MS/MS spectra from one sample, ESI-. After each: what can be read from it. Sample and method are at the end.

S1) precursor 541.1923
379.1395 [9%] [C19H23O8-]
361.1294 [13%] [C19H21O7-]
199.0612 [23%] [C9H11O5-]
198.0534 [14%] [C9H10O5-•]
197.0457 [26%] [C9H9O5-]
139.0403 [38%] [C7H7O3-]
138.0326 [29%] [C7H6O3-•]
137.0246 [100%] [C7H5O3-]
123.0454 [13%] [C7H7O2-]
109.0296 [22%] [C6H5O2-]
Which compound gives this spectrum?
C25H33O13-; most likely C25H34O13 as [M-H]-. No structure assigned. Estimated probability 1.00. Energy setting: 27.5.

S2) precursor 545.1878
429.1765 [96%] [C20H29O10-]
249.1132 [99%] [C14H17O4-]
205.1234 [60%] [C13H17O2-]
179.0564 [29%] [C6H11O6-]
119.0352 [34%] [C4H7O4-]
115.0038 [42%] [C4H3O4-]
101.0245 [37%] [C4H5O3-]
89.0245 [71%] [C3H5O3-]
71.0139 [86%] [C3H3O2-]
59.0139 [100%] [C2H3O2-]
Identity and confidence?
Composition C24H33O14-; not identified further. Estimated probability 0.99. Energy setting: 27.5.

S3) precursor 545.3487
545.3491 [100%] [precursor]
527.3361 [2%]
485.3274 [4%] [C30H45O5- (loss of C2H4O2)]
471.3117 [2%] [C29H43O5- (loss of C3H6O2)]
455.3184 [2%] [C29H43O4- (loss of C3H6O3)]
453.3387 [2%] [C30H45O3- (loss of C2H4O4)]
75.0088 [1%] [C2H3O3-]
72.9931 [6%] [C2HO3-]
61.9882 [2%]
59.0138 [17%] [C2H3O2-]
Which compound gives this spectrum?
Composition C32H49O7-; not identified further. Estimated probability 0.99. Energy setting: 27.5.

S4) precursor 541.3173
541.3204 [46%] [precursor]
513.3190 [12%]
497.3286 [31%] [C31H45O5- (loss of CO2)]
470.3365 [8%]
469.3325 [100%] [C30H45O4- (loss of C2O3)]
467.3171 [18%] [C30H43O4- (loss of C2H2O3)]
453.3379 [16%] [C30H45O3- (loss of C2O4)]
451.3241 [6%]
423.3278 [56%] [C29H43O2-]
407.3339 [26%] [C29H43O-]
Best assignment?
Composition C32H45O7-; not identified further. Class: Prenol lipids. Estimated probability 1.00. Energy setting: 27.5.

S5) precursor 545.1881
429.1763 [72%] [C20H29O10-]
249.1133 [68%] [C14H17O4-]
205.1236 [69%] [C13H17O2-]
133.0145 [100%] [C4H5O5-]
119.0352 [44%] [C4H7O4-]
115.0039 [64%] [C4H3O4-]
101.0246 [43%] [C4H5O3-]
89.0246 [84%] [C3H5O3-]
71.0139 [89%] [C3H3O2-]
59.0139 [92%] [C2H3O2-]
Identity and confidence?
Composition C24H33O14-; not identified further. Estimated probability 0.99. Energy setting: 27.5.

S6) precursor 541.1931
541.1924 [100%] [precursor]
481.1727 [9%] [C23H29O11- (loss of C2H4O2)]
389.1820 [54%] [C18H29O9-]
169.0144 [11%] [C7H5O5-]
125.0245 [12%] [C6H5O3-]
123.0092 [8%]
101.0245 [10%] [C4H5O3-]
85.0297 [5%] [C4H5O2-]
71.0139 [9%] [C3H3O2-]
59.0138 [57%] [C2H3O2-]
What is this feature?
Composition C25H33O13-; not identified further. Estimated probability 1.00. Energy setting: 27.5.

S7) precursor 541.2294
541.2324 [66%] [precursor]
387.1667 [7%] [C18H27O9-]
243.1234 [9%] [C12H19O5-]
225.1131 [12%] [C12H17O4-]
183.1027 [14%] [C10H15O3-]
153.0559 [100%] [C8H9O3-]
139.1130 [9%] [C9H15O-]
123.0453 [92%] [C7H7O2-]
83.0139 [7%] [C4H3O2-]
59.0138 [21%] [C2H3O2-]
Which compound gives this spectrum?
C26H37O12-; most likely C26H38O12 as [M-H]-. No structure assigned. Estimated probability 0.94. Energy setting: 27.5.

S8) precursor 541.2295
213.0770 [100%] [C10H13O5-]
195.0663 [61%] [C10H11O4-]
180.0430 [77%] [C9H8O4-•]
153.0559 [46%] [C8H9O3-]
153.0197 [28%] [C7H5O4-]
152.0117 [50%] [C7H4O4-•]
138.0325 [57%] [C7H6O3-•]
137.0245 [42%] [C7H5O3-]
109.0298 [43%] [C6H5O2-]
108.0219 [58%] [C6H4O2-•]
Which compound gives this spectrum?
C26H37O12-; most likely C26H38O12 as [M-H]-. No structure assigned. Estimated probability 0.91. Energy setting: 27.5.
Ranked candidates for C26H38O12 [M-H]-: C=CC(C)(O)CCC=C(C)C(=O)OCC1OC(OCC(O)C(O)c2ccc(O)c(OC)c2)C(O)C(O)C1O: 0.15; C=CC(C)(O)CCC=C(C)C(=O)OCC1OC(OC(CO)C(O)c2ccc(O)c(OC)c2)C(O)C(O)C1O: 0.04; other: 0.81

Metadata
Organism listed for the study: Callistemon rigidus
Instrument: Q Exactive
Project: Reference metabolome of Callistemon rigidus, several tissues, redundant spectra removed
